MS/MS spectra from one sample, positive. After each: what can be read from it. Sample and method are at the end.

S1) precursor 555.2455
(86.060,0.031), (86.096,0.062) = C5H12N+, (120.081,0.145), (130.050,0.074) = C5H8NO3+, (136.076,0.169) = C8H10NO+, (147.076,0.145) = C5H11N2O3+, (169.136,0.038), (183.150,0.129) = C10H19N2O+,
(211.144,0.139) = C11H19N2O2+, (227.105,0.042), (244.130,1.000) = C10H18N3O4+, (245.114,0.777) = C10H17N2O5+, (246.120,0.063), (283.144,0.066) = C17H19N2O2+, (310.214,0.064) = C16H28N3O3+, (311.139,0.032),
(343.198,0.070) = C15H27N4O5+, (553.336,0.675)
Interpretation: Likely formula C28H34N4O8 ([M+H]+, ion C28H35N4O8+). Likely class: Polypeptides. (p = 0.98). RT = 2.4 min.
Chance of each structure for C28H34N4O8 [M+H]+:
- NC(Cc1ccccc1)C(=O)NC(Cc1ccc(O)cc1)C(=O)N1CCCC1C(=O)NC(CCC(=O)O)C(=O)O (in silico): 0.21
- not listed: 0.79

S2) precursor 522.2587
(86.060,0.209) = C4H8NO+, (86.097,0.077) = C5H12N+, (110.071,0.037), (120.082,0.059), (136.076,0.180) = C8H10NO+, (143.082,0.099) = C6H11N2O2+, (171.078,0.110) = C7H11N2O3+, (189.124,0.034),
(193.099,0.097) = C10H13N2O2+, (203.101,0.036), (302.173,1.000), (303.175,0.153)
Interpretation: Likely formula C24H35N5O8 ([M+H]+, ion C24H36N5O8+). Likely class: Carboxylic acids and derivatives. (p = 0.94). RT = 2.4 min

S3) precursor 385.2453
(86.097,0.053) = C5H12N+, (127.087,0.079) = C6H11N2O+, (155.082,0.101) = C7H11N2O2+, (171.113,0.035), (215.140,1.000) = C10H19N2O3+ (loss of C8H14N2O2), (216.142,0.078), (268.167,0.032), (272.161,0.342) = C12H22N3O4+ (loss of C6H11NO),
(273.164,0.032), (385.246,0.098) = precursor
Interpretation: Likely formula C18H32N4O5 ([M+H]+, ion C18H33N4O5+). Likely class: Polypeptides. (p = 0.99). RT = 2.4 min.
Chance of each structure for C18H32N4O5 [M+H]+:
- CCC(C)C(N)C(=O)NCC(=O)N1CCCC1C(=O)NC(C(=O)O)C(C)C (in silico): 0.11
- CC(C)CC(N)C(=O)NCC(=O)N1CCCC1C(=O)NC(C(=O)O)C(C)C (in silico): 0.11
- not listed: 0.78

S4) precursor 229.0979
(84.081,0.048), (86.097,0.098), (110.076,0.047), (115.055,0.065) = C9H7+ (loss of C4H6N2O2), (116.072,0.081), (129.101,0.081), (140.051,0.036), (141.058,0.041),
(146.060,0.033), (168.069,0.105) = C11H8N2+•, (170.083,0.036), (181.097,0.112), (182.084,0.117) = C12H10N2+•, (183.092,1.000) = C12H11N2+ (loss of CH2O2), (184.096,0.075), (229.099,0.925) = precursor
Interpretation: Likely formula C13H12N2O2 ([M+H]+, ion C13H13N2O2+). (p = 0.79). RT = 2.3 min

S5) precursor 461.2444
(86.097,0.049) = C5H12N+, (101.071,0.033), (110.072,0.141) = C5H8N3+, (120.081,0.036), (157.099,0.104) = C7H13N2O2+, (178.134,0.038), (205.102,0.148), (223.156,0.061),
(229.156,1.000) = C11H21N2O3+, (230.159,0.126), (233.094,0.051), (251.151,0.149)
Interpretation: The ion is C20H37N4O6S+. Likely class: Carboxylic acids and derivatives. (p = 1.00). RT = 2.5 min

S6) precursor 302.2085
(75.055,0.046) = C2H7N2O+, (86.097,0.382) = C5H12N+, (87.098,0.047), (110.071,0.040) = C5H8N3+ (loss of C9H20O4), (116.069,0.034), (120.080,0.052), (132.102,0.102) = C6H14NO2+ (loss of C8H14N2O2), (143.119,1.000) = C7H15N2O+ (loss of C7H13NO3),
(144.121,0.086), (171.113,0.215) = C8H15N2O2+ (loss of C6H13NO2), (197.103,0.033), (240.147,0.046)
Interpretation: Likely formula C14H27N3O4 ([M+H]+, ion C14H28N3O4+). (p = 0.96). RT = 2.5 min.
Chance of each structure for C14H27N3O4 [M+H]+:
- Gly-Ile-Ile, CCC(C)C(NC(=O)C(NC(=O)CN)C(C)CC)C(=O)O: 0.17
- Gly-Leu-Ile, CCC(C)C(NC(=O)C(CC(C)C)NC(=O)CN)C(=O)O: 0.05
- Gly-Ile-Leu, CCC(C)C(NC(=O)CN)C(=O)NC(CC(C)C)C(=O)O: 0.04
- not listed: 0.74

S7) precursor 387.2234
(127.087,0.394) = C6H11N2O+, (132.098,0.137), (155.083,0.300) = C7H11N2O2+, (175.102,0.152), (185.165,0.155) = C10H21N2O+, (197.128,0.126) = C10H17N2O2+ (loss of C7H14N2O4), (229.156,1.000) = C11H21N2O3+ (loss of C6H10N2O3), (230.158,0.242),
(249.092,0.137), (256.129,0.116) = C11H18N3O4+ (loss of C6H13NO2), (286.176,0.491) = C13H24N3O4+ (loss of C4H7NO2), (310.144,0.116), (341.219,0.238) = C16H29N4O4+ (loss of CH2O2), (342.236,0.119), (349.193,0.134), (385.163,0.170),
(385.215,0.126), (387.221,0.130)
Interpretation: The ion is C17H31N4O6+. (p = 0.94). RT = 2.1 min

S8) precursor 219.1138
(91.055,0.051) = C7H7+ (loss of C5H8N2O2), (120.081,1.000), (121.082,0.071), (128.057,0.038), (146.096,0.156) = C10H12N+ (loss of C2H3NO2), (174.090,0.045), (191.115,0.105), (219.114,0.492) = precursor
Interpretation: The ion is C12H15N2O2+. Likely class: Carboxylic acids and derivatives. (p = 1.00). RT = 2.3 min.
Chance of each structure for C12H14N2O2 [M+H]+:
- Cyclo(L-Phe-Ala), CC1NC(=O)C(Cc2ccccc2)NC1=O: 0.46
- not listed: 0.54

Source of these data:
Source given for the study: Homo sapiens
MS platform: maXis
Sample metadata: method: C18 reverse phase, positive ESI, maXis Impact HD; extract: SPE, 100% methanol elution; medium: brain heart infusion broth; setting: aerobic; strain: Lactobacillus crispatus MV-1A-US; material: culture supernatant
Data set: HMP cultures full set
Keywords: bacteria, cultures, gut
Repository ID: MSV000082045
